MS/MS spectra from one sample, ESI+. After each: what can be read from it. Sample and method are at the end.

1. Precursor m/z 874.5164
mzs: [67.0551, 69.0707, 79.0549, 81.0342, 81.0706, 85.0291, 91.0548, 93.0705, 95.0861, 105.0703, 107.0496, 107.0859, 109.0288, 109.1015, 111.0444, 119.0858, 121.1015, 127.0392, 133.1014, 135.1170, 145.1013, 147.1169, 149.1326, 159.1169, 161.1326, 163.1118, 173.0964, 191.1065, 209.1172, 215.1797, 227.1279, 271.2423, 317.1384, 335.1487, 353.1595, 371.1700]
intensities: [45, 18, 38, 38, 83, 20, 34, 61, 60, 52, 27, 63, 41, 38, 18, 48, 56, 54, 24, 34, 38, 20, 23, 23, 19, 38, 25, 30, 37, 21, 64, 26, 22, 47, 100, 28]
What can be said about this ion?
Ion C44H76NO16+, likely [M+NH4]+ of C44H72O16; structure open. Confidence 0.96. Energy setting: 27.5.
Fragment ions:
67.0551: C5H7+
69.0707: C5H9+
79.0549: C6H7+
81.0342: C5H5O+
81.0706: C6H9+
85.0291: C4H5O2+
91.0548: C7H7+
93.0705: C7H9+
95.0861: C7H11+
105.0703: C8H9+
107.0496: C7H7O+
107.0859: C8H11+
109.0288: C6H5O2+
109.1015: C8H13+
111.0444: C6H7O2+
119.0858: C9H11+
121.1015: C9H13+
127.0392: C6H7O3+
133.1014: C10H13+
135.1170: C10H15+
145.1013: C11H13+
147.1169: C11H15+
149.1326: C11H17+
159.1169: C12H15+
161.1326: C12H17+
163.1118: C11H15O+
173.0964: C12H13O+
191.1065: C12H15O2+
209.1172: C12H17O3+
215.1797: C16H23+
227.1279: C12H19O4+
271.2423: C20H31+
317.1384: C18H21O5+
335.1487: C18H23O6+
353.1595: C18H25O7+
371.1700: C18H27O8+

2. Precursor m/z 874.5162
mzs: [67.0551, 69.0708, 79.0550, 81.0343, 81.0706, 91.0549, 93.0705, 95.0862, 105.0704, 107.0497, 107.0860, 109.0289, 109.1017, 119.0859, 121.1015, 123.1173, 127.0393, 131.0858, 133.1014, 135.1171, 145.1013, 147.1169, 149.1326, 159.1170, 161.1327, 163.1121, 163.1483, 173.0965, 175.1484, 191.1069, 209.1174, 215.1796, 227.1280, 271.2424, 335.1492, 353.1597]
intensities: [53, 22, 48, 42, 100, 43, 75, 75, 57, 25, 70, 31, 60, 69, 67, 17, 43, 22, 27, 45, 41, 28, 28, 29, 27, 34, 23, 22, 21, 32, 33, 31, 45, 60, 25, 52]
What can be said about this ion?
Ion C44H76NO16+, likely [M+NH4]+ of C44H72O16; structure open. Confidence 0.96. Energy setting: 27.5.
Fragment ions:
67.0551: C5H7+
69.0708: C5H9+
79.0550: C6H7+
81.0343: C5H5O+
81.0706: C6H9+
91.0549: C7H7+
93.0705: C7H9+
95.0862: C7H11+
105.0704: C8H9+
107.0497: C7H7O+
107.0860: C8H11+
109.0289: C6H5O2+
109.1017: C8H13+
119.0859: C9H11+
121.1015: C9H13+
123.1173: C9H15+
127.0393: C6H7O3+
131.0858: C10H11+
133.1014: C10H13+
135.1171: C10H15+
145.1013: C11H13+
147.1169: C11H15+
149.1326: C11H17+
159.1170: C12H15+
161.1327: C12H17+
163.1121: C11H15O+
163.1483: C12H19+
173.0965: C12H13O+
175.1484: C13H19+
191.1069: C12H15O2+
209.1174: C12H17O3+
215.1796: C16H23+
227.1280: C12H19O4+
271.2424: C20H31+
335.1492: C18H23O6+
353.1597: C18H25O7+

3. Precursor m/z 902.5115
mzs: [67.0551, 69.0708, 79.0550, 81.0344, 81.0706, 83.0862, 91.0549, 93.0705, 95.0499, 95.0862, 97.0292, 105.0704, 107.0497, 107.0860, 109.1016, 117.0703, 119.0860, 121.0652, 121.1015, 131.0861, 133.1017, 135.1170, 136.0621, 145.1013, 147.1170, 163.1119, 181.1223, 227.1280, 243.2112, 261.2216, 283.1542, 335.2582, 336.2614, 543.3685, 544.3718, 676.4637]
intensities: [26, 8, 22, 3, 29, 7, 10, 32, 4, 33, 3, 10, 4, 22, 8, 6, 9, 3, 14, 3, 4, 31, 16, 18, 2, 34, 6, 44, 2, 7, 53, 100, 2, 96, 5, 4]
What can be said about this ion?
Ion C45H76NO17+, likely [M+NH4]+ of C45H72O17; structure open. Confidence 0.93. Energy setting: 27.5.
Fragment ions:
67.0551: C5H7+
69.0708: C5H9+
79.0550: C6H7+
81.0706: C6H9+
83.0862: C6H11+
91.0549: C7H7+
93.0705: C7H9+
95.0499: C6H7O+
95.0862: C7H11+
105.0704: C8H9+
107.0860: C8H11+
109.1016: C8H13+
117.0703: C9H9+
119.0860: C9H11+
121.1015: C9H13+
133.1017: C10H13+
135.1170: C10H15+
145.1013: C11H13+
163.1119: C11H15O+
181.1223: C11H17O2+
227.1280: C12H19O4+
261.2216: C18H29O+
283.1542: C15H23O5+
335.2582: C21H35O3+
543.3685: C33H51O6+
676.4637: C35H66NO11+

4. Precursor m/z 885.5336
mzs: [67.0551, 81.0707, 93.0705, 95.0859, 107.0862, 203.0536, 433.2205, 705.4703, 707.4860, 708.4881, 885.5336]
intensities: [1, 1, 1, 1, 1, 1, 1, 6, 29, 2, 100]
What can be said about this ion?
Unknown. Energy setting: 27.5.

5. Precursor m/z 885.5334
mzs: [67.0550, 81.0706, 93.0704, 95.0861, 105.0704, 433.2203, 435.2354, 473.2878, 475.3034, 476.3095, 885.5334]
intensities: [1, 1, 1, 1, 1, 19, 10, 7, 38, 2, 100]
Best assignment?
No confident match or formula. Energy setting: 27.5.

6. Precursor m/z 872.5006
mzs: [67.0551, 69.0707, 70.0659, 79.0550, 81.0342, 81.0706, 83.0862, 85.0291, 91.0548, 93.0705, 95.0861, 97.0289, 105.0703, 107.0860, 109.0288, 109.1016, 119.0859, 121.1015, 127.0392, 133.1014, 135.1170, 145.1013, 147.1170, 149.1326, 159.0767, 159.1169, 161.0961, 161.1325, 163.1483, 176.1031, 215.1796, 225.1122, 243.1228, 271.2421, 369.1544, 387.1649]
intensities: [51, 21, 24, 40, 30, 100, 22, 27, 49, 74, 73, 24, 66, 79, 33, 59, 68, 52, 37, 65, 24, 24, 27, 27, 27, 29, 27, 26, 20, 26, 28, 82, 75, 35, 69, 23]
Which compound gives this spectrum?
The ion is C44H74NO16+. Confidence 0.95. Energy setting: 27.5.
Fragment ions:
67.0551: C5H7+
69.0707: C5H9+
79.0550: C6H7+
81.0342: C5H5O+
81.0706: C6H9+
83.0862: C6H11+
85.0291: C4H5O2+
91.0548: C7H7+
93.0705: C7H9+
95.0861: C7H11+
97.0289: C5H5O2+
105.0703: C8H9+
107.0860: C8H11+
109.0288: C6H5O2+
109.1016: C8H13+
119.0859: C9H11+
121.1015: C9H13+
127.0392: C6H7O3+
133.1014: C10H13+
135.1170: C10H15+
145.1013: C11H13+
147.1170: C11H15+
149.1326: C11H17+
159.1169: C12H15+
161.0961: C11H13O+
161.1325: C12H17+
163.1483: C12H19+
215.1796: C16H23+
225.1122: C12H17O4+
243.1228: C12H19O5+
271.2421: C20H31+
369.1544: C18H25O8+
387.1649: C18H27O9+

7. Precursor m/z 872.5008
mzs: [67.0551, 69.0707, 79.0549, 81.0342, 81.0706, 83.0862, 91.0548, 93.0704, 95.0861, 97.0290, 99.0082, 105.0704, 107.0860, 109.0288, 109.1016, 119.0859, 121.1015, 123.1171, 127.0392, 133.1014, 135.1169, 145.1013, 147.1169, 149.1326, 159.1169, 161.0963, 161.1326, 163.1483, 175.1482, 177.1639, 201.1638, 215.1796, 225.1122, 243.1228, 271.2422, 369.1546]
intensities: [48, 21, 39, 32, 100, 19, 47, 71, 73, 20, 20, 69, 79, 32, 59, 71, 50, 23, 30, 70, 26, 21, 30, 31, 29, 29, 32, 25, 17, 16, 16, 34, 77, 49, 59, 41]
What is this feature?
Ion C44H74NO16+, likely [M+NH4]+ of C44H70O16; structure open. Confidence 0.84. Energy setting: 27.5.
Fragment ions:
67.0551: C5H7+
69.0707: C5H9+
79.0549: C6H7+
81.0342: C5H5O+
81.0706: C6H9+
83.0862: C6H11+
91.0548: C7H7+
93.0704: C7H9+
95.0861: C7H11+
97.0290: C5H5O2+
99.0082: C4H3O3+
105.0704: C8H9+
107.0860: C8H11+
109.0288: C6H5O2+
109.1016: C8H13+
119.0859: C9H11+
121.1015: C9H13+
123.1171: C9H15+
127.0392: C6H7O3+
133.1014: C10H13+
135.1169: C10H15+
145.1013: C11H13+
147.1169: C11H15+
149.1326: C11H17+
159.1169: C12H15+
161.0963: C11H13O+
161.1326: C12H17+
163.1483: C12H19+
175.1482: C13H19+
177.1639: C13H21+
201.1638: C15H21+
215.1796: C16H23+
225.1122: C12H17O4+
243.1228: C12H19O5+
271.2422: C20H31+
369.1546: C18H25O8+

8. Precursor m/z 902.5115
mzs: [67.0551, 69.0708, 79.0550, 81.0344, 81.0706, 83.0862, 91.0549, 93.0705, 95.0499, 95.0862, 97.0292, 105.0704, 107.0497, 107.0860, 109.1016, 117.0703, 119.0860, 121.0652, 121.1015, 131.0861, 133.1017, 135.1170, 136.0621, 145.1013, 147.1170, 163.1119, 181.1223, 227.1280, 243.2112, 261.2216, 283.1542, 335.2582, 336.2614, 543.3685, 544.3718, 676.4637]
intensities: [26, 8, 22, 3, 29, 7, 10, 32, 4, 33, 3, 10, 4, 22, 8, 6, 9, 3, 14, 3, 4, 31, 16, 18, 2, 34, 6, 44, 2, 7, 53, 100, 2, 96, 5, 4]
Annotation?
Ion C45H76NO17+, likely [M+NH4]+ of C45H72O17; structure open. Confidence 0.93. Energy setting: 27.5.
Fragment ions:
67.0551: C5H7+
69.0708: C5H9+
79.0550: C6H7+
81.0706: C6H9+
83.0862: C6H11+
91.0549: C7H7+
93.0705: C7H9+
95.0499: C6H7O+
95.0862: C7H11+
105.0704: C8H9+
107.0860: C8H11+
109.1016: C8H13+
117.0703: C9H9+
119.0860: C9H11+
121.1015: C9H13+
133.1017: C10H13+
135.1170: C10H15+
145.1013: C11H13+
163.1119: C11H15O+
181.1223: C11H17O2+
227.1280: C12H19O4+
261.2216: C18H29O+
283.1542: C15H23O5+
335.2582: C21H35O3+
543.3685: C33H51O6+
676.4637: C35H66NO11+

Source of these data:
Species named by the depositors: Lycium chinense
Acquired on: Q Exactive
Study: Reference metabolome of Lycium chinense, several tissues, redundant spectra removed
